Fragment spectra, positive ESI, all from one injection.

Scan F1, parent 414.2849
[53.0393] 58 [C4H5+]
[55.0188] 71 [C3H3O+]
[55.0551] 95 [C4H7+]
[67.0550] 69 [C5H7+]
[69.0705] 68 [C5H9+]
[71.0498] 51 [C4H7O+]
[79.0547] 95 [C6H7+]
[81.0704] 172 [C6H9+]
[83.0860] 40 [C6H11+]
[85.0653] 82 [C5H9O+]
[91.0547] 329 [C7H7+]
[93.0703] 999 [C7H9+]
[95.0495] 117 [C6H7O+]
[95.0859] 44 [C7H11+]
[105.0702] 80 [C8H9+]
[107.0858] 180 [C8H11+]
[109.0652] 35
[111.0807] 306 [C7H11O+]
[119.0858] 40 [C9H11+]
[121.1012] 61 [C9H13+]
[149.1324] 62 [C11H17+]
Assignment: Likely formula C22H36O6 ([M+NH4]+, ion C22H40NO6+). (p = 0.96). Energy setting: 27.5.

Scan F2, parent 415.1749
[69.0341] 198 [C4H5O+]
[79.0547] 153 [C6H7+]
[81.0704] 318 [C6H9+]
[85.0289] 377 [C4H5O2+]
[91.0546] 264 [C7H7+]
[93.0703] 398 [C7H9+]
[95.0860] 260 [C7H11+]
[105.0702] 535 [C8H9+]
[107.0858] 342 [C8H11+]
[119.0858] 492 [C9H11+]
[121.1010] 168 [C9H13+]
[131.0855] 191 [C10H11+]
[133.1010] 347 [C10H13+]
[137.0596] 843 [C8H9O2+]
[143.0853] 153 [C11H11+]
[147.1166] 221 [C11H15+]
[149.1324] 183 [C11H17+]
[157.1013] 333 [C12H13+]
[159.1165] 397 [C12H15+]
[161.0600] 178 [C10H9O2+]
[161.0964] 215 [C11H13O+]
[161.1322] 164 [C12H17+]
[163.1116] 180 [C11H15O+]
[177.1271] 493 [C12H17O+]
[185.0962] 204 [C13H13O+]
[189.1634] 225 [C14H21+]
[198.0671] 262 [C13H10O2+•]
[199.1477] 239 [C15H19+]
[213.0908] 283 [C14H13O2+]
[217.1584] 999 [C15H21O+]
[225.0905] 168 [C15H13O2+]
[235.1690] 890 [C15H23O2+]
[243.1019] 273 [C15H15O3+]
[253.1782] 171
[273.1119] 644 [C16H17O4+]
[397.1643] 872 [C23H25O6+ (loss of H2O)]
Assignment: Ion formula probably C23H27O7+. (p = 0.81). Energy setting: 27.5.

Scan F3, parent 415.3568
[55.0551] 252 [C4H7+]
[57.0706] 100 [C4H9+]
[67.0550] 349 [C5H7+]
[69.0706] 315 [C5H9+]
[79.0548] 347 [C6H7+]
[81.0705] 507 [C6H9+]
[83.0861] 104 [C6H11+]
[91.0546] 534 [C7H7+]
[93.0703] 809 [C7H9+]
[95.0495] 73 [C6H7O+]
[95.0859] 487 [C7H11+]
[97.1015] 46 [C7H13+]
[105.0702] 999 [C8H9+]
[107.0859] 553 [C8H11+]
[109.1015] 251 [C8H13+]
[117.0699] 185 [C9H9+]
[119.0857] 633 [C9H11+]
[121.1012] 175 [C9H13+]
[123.1164] 45 [C9H15+]
[131.0855] 260 [C10H11+]
[133.1011] 717 [C10H13+]
[135.1168] 256 [C10H15+]
[143.0853] 35
[145.1011] 176 [C11H13+]
[147.1167] 253 [C11H15+]
[159.1167] 113 [C12H15+]
[161.1323] 106 [C12H17+]
[173.1324] 87 [C13H17+]
[175.1478] 120 [C13H19+]
[189.1639] 46 [C14H21+]
[359.2935] 31
[397.3464] 80 [C28H45O+ (loss of H2O)]
[415.3566] 570 [C28H47O2+ precursor]
Assignment: Ion formula C28H47O2+; adduct and structure open. (p = 0.95). Energy setting: 27.5.

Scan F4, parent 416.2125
[57.0343] 144 [C3H5O+]
[69.0341] 62 [C4H5O+]
[71.0498] 698 [C4H7O+]
[73.0290] 46 [C3H5O2+]
[73.0654] 181 [C4H9O+]
[75.0446] 47 [C3H7O2+]
[83.0495] 86 [C5H7O+]
[85.0289] 999 [C4H5O2+]
[87.0446] 35
[97.0288] 60 [C5H5O2+]
[111.0444] 74 [C6H7O2+]
[127.0391] 45 [C6H7O3+]
[129.0545] 273 [C6H9O3+]
[147.0651] 140 [C6H11O4+]
Assignment: Likely formula C16H30O11 ([M+NH4]+, ion C16H34NO11+). (p = 0.99). Energy setting: 27.5.
Structure candidates for C16H30O11 [M+NH4]+, most likely first: CC(O)C(C)OC1OC(COC2OC(C)C(O)C(O)C2O)C(O)C(O)C1O (in silico) 13% | something else 87%

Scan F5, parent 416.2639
[55.0550] 164 [C4H7+]
[61.0291] 79 [C2H5O2+]
[67.0549] 435 [C5H7+]
[69.0340] 147 [C4H5O+]
[69.0706] 188 [C5H9+]
[71.0498] 63 [C4H7O+]
[79.0547] 414 [C6H7+]
[81.0342] 84 [C5H5O+]
[81.0704] 999 [C6H9+]
[83.0497] 67 [C5H7O+]
[85.0290] 389 [C4H5O2+]
[91.0546] 512 [C7H7+]
[93.0702] 720 [C7H9+]
[95.0497] 116 [C6H7O+]
[95.0858] 562 [C7H11+]
[97.0285] 109 [C5H5O2+]
[105.0701] 975 [C8H9+]
[107.0858] 518 [C8H11+]
[109.0652] 96 [C7H9O+]
[109.1015] 242 [C8H13+]
[117.0698] 218 [C9H9+]
[119.0856] 584 [C9H11+]
[121.1013] 254 [C9H13+]
[130.0777] 95
[131.0854] 373 [C10H11+]
[133.1010] 344 [C10H13+]
[135.0805] 77 [C9H11O+]
[135.1166] 218 [C10H15+]
[143.0856] 67 [C11H11+]
[145.1010] 609 [C11H13+]
[147.1166] 121 [C11H15+]
[159.1167] 330 [C12H15+]
[161.1322] 466 [C12H17+]
[173.1319] 108 [C13H17+]
[201.1635] 419 [C15H21+]
[219.1743] 240 [C15H23O+]
Assignment: Likely formula C21H34O7 ([M+NH4]+, ion C21H38NO7+). (p = 0.94). Energy setting: 27.5.

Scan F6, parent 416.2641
[55.0550] 65 [C4H7+]
[67.0549] 175 [C5H7+]
[69.0342] 74 [C4H5O+]
[69.0705] 103 [C5H9+]
[71.0498] 58 [C4H7O+]
[79.0547] 146 [C6H7+]
[81.0704] 265 [C6H9+]
[85.0290] 137 [C4H5O2+]
[91.0546] 191 [C7H7+]
[93.0702] 324 [C7H9+]
[95.0495] 67 [C6H7O+]
[95.0857] 220 [C7H11+]
[97.0289] 45 [C5H5O2+]
[105.0701] 389 [C8H9+]
[107.0859] 281 [C8H11+]
[109.0652] 45 [C7H9O+]
[109.1015] 519 [C8H13+]
[117.0700] 236 [C9H9+]
[119.0856] 293 [C9H11+]
[121.1012] 156 [C9H13+]
[129.0701] 46 [C10H9+]
[130.0776] 47
[131.0855] 321 [C10H11+]
[133.1010] 160 [C10H13+]
[135.1167] 60 [C10H15+]
[143.0854] 46 [C11H11+]
[145.1011] 551 [C11H13+]
[147.1165] 56 [C11H15+]
[157.1010] 70 [C12H13+]
[159.1167] 333 [C12H15+]
[161.1325] 103 [C12H17+]
[163.1120] 50 [C11H15O+]
[173.1328] 66 [C13H17+]
[201.1635] 999 [C15H21+]
[203.1794] 52 [C15H23+]
[219.1743] 162 [C15H23O+]
Assignment: Likely formula C21H34O7 ([M+NH4]+, ion C21H38NO7+). (p = 0.97). Energy setting: 27.5.

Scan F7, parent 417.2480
[55.0550] 181 [C4H7+]
[67.0549] 185 [C5H7+]
[69.0705] 160 [C5H9+]
[71.0497] 406 [C4H7O+]
[79.0548] 282 [C6H7+]
[81.0703] 588 [C6H9+]
[83.0860] 94 [C6H11+]
[85.0288] 120 [C4H5O2+]
[91.0545] 308 [C7H7+]
[93.0702] 390 [C7H9+]
[95.0858] 392 [C7H11+]
[97.0651] 103 [C6H9O+]
[99.0806] 127 [C6H11O+]
[105.0701] 762 [C8H9+]
[107.0857] 434 [C8H11+]
[109.0651] 82 [C7H9O+]
[109.1013] 249 [C8H13+]
[117.0700] 114 [C9H9+]
[119.0855] 265 [C9H11+]
[121.1015] 230 [C9H13+]
[123.1165] 102 [C9H15+]
[125.0959] 180 [C8H13O+]
[131.0853] 181 [C10H11+]
[133.1010] 999 [C10H13+]
[137.0597] 99 [C8H9O2+]
[143.1065] 229 [C8H15O2+]
[145.1011] 233 [C11H13+]
[147.1169] 152 [C11H15+]
[149.1323] 236 [C11H17+]
[159.1167] 164 [C12H15+]
[167.0699] 269 [C9H11O3+]
[167.1428] 373 [C11H19O+]
[181.0492] 122 [C9H9O4+]
[201.1636] 140 [C15H21+]
[219.1738] 339 [C15H23O+]
[237.1839] 115
Assignment: Likely formula C21H36O8 ([M+H]+, ion C21H37O8+). (p = 0.81). Energy setting: 27.5.

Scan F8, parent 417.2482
[55.0550] 186 [C4H7+]
[67.0549] 228 [C5H7+]
[69.0706] 170 [C5H9+]
[71.0498] 498 [C4H7O+]
[79.0547] 283 [C6H7+]
[81.0704] 639 [C6H9+]
[83.0859] 88 [C6H11+]
[85.0289] 139 [C4H5O2+]
[91.0545] 320 [C7H7+]
[93.0702] 469 [C7H9+]
[95.0493] 106 [C6H7O+]
[95.0858] 535 [C7H11+]
[97.0650] 96 [C6H9O+]
[99.0807] 122 [C6H11O+]
[105.0701] 798 [C8H9+]
[107.0857] 429 [C8H11+]
[109.1013] 269 [C8H13+]
[117.0696] 96 [C9H9+]
[119.0856] 281 [C9H11+]
[121.1011] 266 [C9H13+]
[123.1167] 134 [C9H15+]
[125.0961] 202 [C8H13O+]
[131.0853] 168 [C10H11+]
[133.1011] 999 [C10H13+]
[143.1066] 205 [C8H15O2+]
[145.1012] 247 [C11H13+]
[147.1167] 162 [C11H15+]
[149.1322] 223 [C11H17+]
[159.1166] 151 [C12H15+]
[161.1318] 97 [C12H17+]
[167.0702] 354 [C9H11O3+]
[167.1428] 357 [C11H19O+]
[181.0494] 162 [C9H9O4+]
[201.1637] 176 [C15H21+]
[219.1743] 423 [C15H23O+]
[237.1838] 115
Assignment: Likely formula C21H36O8 ([M+H]+, ion C21H37O8+). (p = 0.81). Energy setting: 27.5.

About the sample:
Source given for the study: Illicium henryi
Mass spectrometer: Q Exactive
Study: Reference metabolome of Illicium henryi, several tissues, redundant spectra removed
